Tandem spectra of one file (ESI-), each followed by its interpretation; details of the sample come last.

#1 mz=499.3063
71.0501	3	C4H7O-
96.0127	1
241.7982	1
364.2968	1
377.2853	1	C27H37O- loss of C3H6O5
407.2960	8	C28H39O2- loss of C2H4O4
439.2830	1
451.2844	3	C29H39O4- loss of CH4O2
481.2949	10	C30H41O5- loss of H2O
499.3061	100	C30H43O6- precursor
Identity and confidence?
Composition C30H43O6-; not identified further. Collision energy 27.5.

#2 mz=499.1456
57.0345	8	C3H5O-
59.0138	9	C2H3O2-
67.0189	16	C4H3O-
71.0137	12	C3H3O2-
85.0295	6	C4H5O2-
87.0086	23	C3H3O3-
89.0245	6	C3H5O3-
93.0344	100	C6H5O-
96.9599	35
101.0242	8	C4H5O3-
111.0454	12	C6H7O2-
119.0501	28	C8H7O-
163.0400	14	C9H7O3-
173.0454	35	C7H9O5-
191.0561	44	C7H11O6-
499.1461	52	C22H27O13- precursor
Best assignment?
C22H27O13-; most likely C22H28O13 as [M-H]-. No structure assigned. Collision energy 27.5.

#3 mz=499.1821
59.0138	3	C2H3O2-
69.0345	5	C4H5O-
97.0291	4	C5H5O2-
123.0085	11
124.0164	48	C6H4O3-•
125.0242	66	C6H5O3-
137.0241	4	C7H5O3-
149.9957	50
151.0036	8
168.0062	83	C7H4O5-•
169.0136	8	C7H5O5-
183.1389	5	C11H19O2-
185.1177	4	C10H17O3-
191.0556	3	C7H11O6-
499.1821	100	C23H31O12- precursor
Best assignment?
C23H31O12-; most likely C23H32O12 as [M-H]-. No structure assigned. Collision energy 27.5.

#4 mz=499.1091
59.0138	40	C2H3O2-
71.0138	35	C3H3O2-
85.0295	28	C4H5O2-
87.0087	23	C3H3O3-
109.0293	20	C6H5O2-
113.0243	17	C5H5O3-
115.0036	65	C4H3O4-
133.0294	25	C8H5O2-
149.0606	91	C9H9O2-
161.0242	100	C9H5O3-
175.0245	77	C6H7O6-
175.0398	40	C10H7O3-
177.0194	21	C9H5O4-
187.0400	19	C11H7O3-
189.0553	17	C11H9O3-
215.0347	15	C12H7O4-
219.0296	30	C11H7O5-
233.0455	28	C12H9O5-
237.0404	31	C11H9O6-
277.0354	21	C13H9O7-
337.0548	92
499.1090	71	C21H23O14- precursor
What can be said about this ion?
C21H23O14-; most likely C21H24O14 as [M-H]-. No structure assigned. Collision energy 27.5.

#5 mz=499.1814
85.0294	11	C4H5O2-
93.0344	9	C6H5O-
173.0454	4	C7H9O5-
191.0561	100	C7H11O6-
271.0249	5
300.0273	8
301.0347	4
463.0882	8
Best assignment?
C23H31O12-; most likely C23H32O12 as [M-H]-. No structure assigned. Collision energy 27.5.

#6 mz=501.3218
83.0500	9	C5H7O-
353.2490	3	C24H33O2- loss of C6H12O4
373.2750	2	C24H37O3- loss of C6H8O3
419.2958	2	C29H39O2- loss of CH6O4
427.3214	2	C28H43O3- loss of C2H2O3
429.3009	1	C27H41O4- loss of C3H4O2
451.2859	2	C29H39O4- loss of CH6O2
457.3323	2	C29H45O4- loss of CO2
471.3124	3	C29H43O5- loss of CH2O
483.3118	24	C30H43O5- loss of H2O
501.3223	100	C30H45O6- precursor
What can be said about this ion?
Composition C30H45O6-; not identified further. Collision energy 27.5.

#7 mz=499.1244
85.0294	13	C4H5O2-
93.0344	13	C6H5O-
173.0452	6	C7H9O5-
187.0399	9	C11H7O3-
191.0560	100	C7H11O6-
307.0611	12	C18H11O5- loss of C7H12O6
499.1237	14	C25H23O11- precursor
What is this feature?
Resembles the [M-H]- spectrum of 1-Caffeoylquinic acid (O=C(C=Cc1ccc(O)c(O)c1)OC1(C(=O)O)CC(O)C(O)C(O)C1, m/z 353.0878); the precursor differs by +C9H6O2. Likely C25H24O11, observed as [M-H]-. The link is tentative. Collision energy 27.5.

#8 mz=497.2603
55.0187	5	C3H3O-
57.0346	5	C3H5O-
59.0138	72	C2H3O2-
61.9883	20
71.0137	41	C3H3O2-
73.0293	16	C3H5O2-
83.0137	12	C4H3O2-
85.0294	26	C4H5O2-
89.0243	19	C3H5O3-
99.0088	5	C4H3O3-
101.0242	43	C4H5O3-
113.0243	17	C5H5O3-
123.0450	24	C7H7O2-
125.0245	6	C6H5O3-
131.0349	11	C5H7O4-
149.0453	5	C5H9O5-
161.0453	7	C6H9O5-
167.0347	47	C8H7O4-
191.0347	10	C10H7O4-
191.0557	17	C7H11O6-
305.1968	32	C15H29O6- loss of C7H12O6
437.2392	100	C20H37O10- loss of C2H4O2
What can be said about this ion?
Composition C22H41O12-; not identified further. Collision energy 27.5.

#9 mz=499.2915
59.0138	100	C2H3O2-
61.9883	7
71.0138	5	C3H3O2-
96.9599	10
Which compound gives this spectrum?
C26H43O9-; most likely C26H44O9 as [M-H]-. No structure assigned. Collision energy 27.5.

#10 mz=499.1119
96.9599	100	HO4S-
Best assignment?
Precursor ion composition C18H27O14S-; no structure assigned. Collision energy 27.5.

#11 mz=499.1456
60.9930	6	CHO3-
67.0188	15	C4H3O-
71.0137	5	C3H3O2-
81.0346	4	C5H5O-
85.0294	7	C4H5O2-
87.0085	20	C3H3O3-
93.0344	86	C6H5O-
96.9598	4
111.0453	15	C6H7O2-
119.0500	49	C8H7O-
155.0345	5	C7H7O4-
163.0400	33	C9H7O3-
173.0453	20	C7H9O5-
191.0559	100	C7H11O6-
337.0932	10	C16H17O8- loss of C6H10O5
499.1456	86	C22H27O13- precursor
Identity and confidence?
C22H27O13-; most likely C22H28O13 as [M-H]-. No structure assigned. Collision energy 27.5.

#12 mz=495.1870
108.0216	41	C6H4O2-•
123.0450	18	C7H7O2-
152.0114	74	C7H4O4-•
167.0349	100	C8H7O4-
Best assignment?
C24H31O11-; most likely C24H32O11 as [M-H]-. No structure assigned. Collision energy 27.5.

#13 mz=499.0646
93.0344	4
151.0034	11
191.0560	42
243.0300	11	C13H7O5-
255.0297	29
271.0247	60
300.0274	100	C15H8O7-•
301.0349	34	C15H9O7- loss of C6H11ClO5
463.0882	80	C21H19O12- loss of HCl
Identity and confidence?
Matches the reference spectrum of Hyperoside. Formula C21H20O12, ion [M+Cl]-, structure O=c1c(OC2OC(CO)C(O)C(O)C2O)c(-c2ccc(O)c(O)c2)oc2cc(O)cc(O)c12. Isomers are not excluded. Collision energy 27.5.

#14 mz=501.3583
406.2864	5
421.3112	5	C29H41O2- loss of C2H8O3
423.3273	12	C29H43O2- loss of C2H6O3
469.3321	100	C30H45O4- loss of CH4O
Which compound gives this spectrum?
Composition C31H49O5-; not identified further. Collision energy 27.5.

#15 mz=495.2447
59.0138	100	C2H3O2-
71.0137	61	C3H3O2-
73.0293	10	C3H5O2-
85.0294	12	C4H5O2-
89.0243	84	C3H5O3-
101.0242	31	C4H5O3-
113.0244	18	C5H5O3-
119.0346	16	C4H7O4-
131.0347	17	C5H7O4-
149.0453	30	C5H9O5-
179.0560	13	C6H11O6-
191.0555	9	C7H11O6-
303.1803	6	C15H27O6- loss of C7H12O6
435.2233	35	C20H35O10- loss of C2H4O2
Which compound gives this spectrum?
Composition C22H39O12-; not identified further. Collision energy 27.5.

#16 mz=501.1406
59.0138	11	C2H3O2-
119.0501	100	C8H7O-
132.0214	7
133.0293	4	C8H5O2-
134.0375	6
160.0164	31
163.0400	60	C9H7O3-
175.0397	27	C10H7O3-
193.0141	21	C9H5O5-
193.0503	4	C10H9O4-
301.0351	12	C15H9O7-
337.0930	16	C16H17O8- loss of C9H8O3
501.1396	12	C25H25O11- precursor
What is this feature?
C25H25O11-; most likely C25H26O11 as [M-H]-. No structure assigned. Collision energy 27.5.

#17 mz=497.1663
69.0344	6	C4H5O-
97.0294	5	C5H5O2-
123.0087	12
124.0164	44	C6H4O3-•
125.0242	83	C6H5O3-
149.9957	56
151.0037	5
168.0062	87	C7H4O5-•
169.0143	6	C7H5O5-
497.1668	100	C23H29O12- precursor
What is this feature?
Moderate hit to cypellocarpin A, CC(C)(O)C1CC=C(C(=O)OCC2OC(Oc3cc(C(=O)O)cc(O)c3O)C(O)C(O)C2O)CC1; C23H30O12 as [M-H]-. The formula is firmer than the structure. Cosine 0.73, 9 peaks. Collision energy 27.5.

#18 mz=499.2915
59.0137	100	C2H3O2-
71.0136	4	C3H3O2-
89.0242	5	C3H5O3-
What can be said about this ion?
C26H43O9-; most likely C26H44O9 as [M-H]-. No structure assigned. Collision energy 27.5.

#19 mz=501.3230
71.0502	3	C4H7O-
251.9473	1
379.3005	1	C27H39O- loss of C3H6O5
391.3000	2	C28H39O- loss of C2H6O5
393.2834	1
409.3096	2	C28H41O2- loss of C2H4O4
441.3002	2	C28H41O4- loss of C2H4O2
457.3333	1	C29H45O4- loss of CO2
471.3143	1
483.3122	14	C30H43O5- loss of H2O
501.3221	100	C30H45O6- precursor
Best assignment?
Composition C30H45O6-; not identified further. Collision energy 27.5.

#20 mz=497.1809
59.0138	81	C2H3O2-
61.9883	16
71.0137	27	C3H3O2-
73.0295	11	C3H5O2-
85.0295	13	C4H5O2-
89.0244	22	C3H5O3-
93.0344	26	C6H5O-
96.9599	48
101.0245	16	C4H5O3-
109.0653	18	C7H9O-
113.0246	11	C5H5O3-
129.0557	27	C6H9O3-
148.0529	48	C9H8O2-•
163.0760	23	C10H11O2-
165.0554	27	C9H9O3-
177.0197	14	C9H5O4-
191.0558	64	C7H11O6-
284.0328	51	C15H8O6-•
285.0391	12
299.0557	100	C16H11O6- loss of C11H18O3
305.1953	10
479.1577	24
Annotation?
Tentative composition C27H29O9-. Collision energy 27.5.

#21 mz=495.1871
59.0138	28	C2H3O2-
71.0138	11	C3H3O2-
81.0345	6	C5H5O-
83.0140	4	C4H3O2-
89.0244	11	C3H5O3-
101.0241	8	C4H5O3-
113.0246	4	C5H5O3-
123.0450	51	C7H7O2-
125.0243	6	C6H5O3-
167.0348	100	C8H7O4-
191.0348	20	C10H7O4-
209.0454	8	C10H9O5-
279.1960	18	C17H27O3-
333.1340	8	C18H21O6- loss of C6H10O5
459.2616	7
495.1868	9	C24H31O11- precursor
Best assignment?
C24H31O11-; most likely C24H32O11 as [M-H]-. No structure assigned. Likely class: Saccharolipids. Collision energy 27.5.
Candidates for C24H32O11 [M-H]-, with the chance of each: CC(=O)c1c(O)cc(OC2OC(COC(=O)C3=CCC(C(C)(C)O)CC3)C(O)C(O)C2O)cc1O (in silico), p=0.16; something else, p=0.84

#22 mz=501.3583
59.0137	1	C2H3O2-
71.0502	1	C4H7O-
211.2404	1
405.3145	2	C29H41O- loss of C2H8O4
407.3321	22	C29H43O- loss of C2H6O4
441.3401	1
455.3531	22	C30H47O3- loss of CH2O2
457.3688	1	C30H49O3- loss of CO2
483.3486	13	C31H47O4- loss of H2O
501.3589	100	C31H49O5- precursor
Best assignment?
Composition C31H49O5-; not identified further. Collision energy 27.5.

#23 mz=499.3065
59.0137	2	C2H3O2-
71.0502	4	C4H7O-
84.0216	1
87.0088	1	C3H3O3-
359.2406	1
361.2865	1
389.2837	1	C28H37O- loss of C2H6O5
405.2788	1	C28H37O2- loss of C2H6O4
407.2950	8	C28H39O2- loss of C2H4O4
409.3107	3	C28H41O2- loss of C2H2O4
437.3027	4
439.2828	1
455.3184	1
481.2956	13	C30H41O5- loss of H2O
482.5223	1
499.3067	100	C30H43O6- precursor
Annotation?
C30H43O6-; most likely C30H44O6 as [M-H]-. No structure assigned. Collision energy 27.5.

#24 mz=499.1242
67.0188	7	C4H3O-
85.0293	11	C4H5O2-
87.0085	11	C3H3O3-
93.0344	61	C6H5O-
111.0451	5	C6H7O2-
145.0294	19
173.0452	10	C7H9O5-
187.0399	10	C11H7O3-
191.0559	100	C7H11O6-
307.0612	18	C18H11O5- loss of C7H12O6
325.0722	9	C18H13O6- loss of C7H10O5
499.1244	37	C25H23O11- precursor
Annotation?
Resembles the [M-H]- spectrum of 1-Caffeoylquinic acid (O=C(C=Cc1ccc(O)c(O)c1)OC1(C(=O)O)CC(O)C(O)C(O)C1, m/z 353.0878); the precursor differs by +C9H6O2. That gives C25H24O11 ([M-H]-). The link is tentative. Collision energy 27.5.

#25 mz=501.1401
59.0137	14	C2H3O2-
71.0137	5	C3H3O2-
82.9540	25
119.0500	100	C8H7O-
132.0214	5
133.0293	7	C8H5O2-
134.0373	5
135.0449	5	C8H7O2-
160.0164	22
161.0243	18	C9H5O3-
163.0399	32	C9H7O3-
175.0398	19	C10H7O3-
177.0556	6	C10H9O3-
323.0774	12	C15H15O8- loss of C10H10O3
337.0932	14	C16H17O8- loss of C9H8O3
501.1410	14	C25H25O11- precursor
What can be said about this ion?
C25H25O11-; most likely C25H26O11 as [M-H]-. No structure assigned. Collision energy 27.5.

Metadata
Source given for the study: Nerium oleander
Instrument: Q Exactive
Project: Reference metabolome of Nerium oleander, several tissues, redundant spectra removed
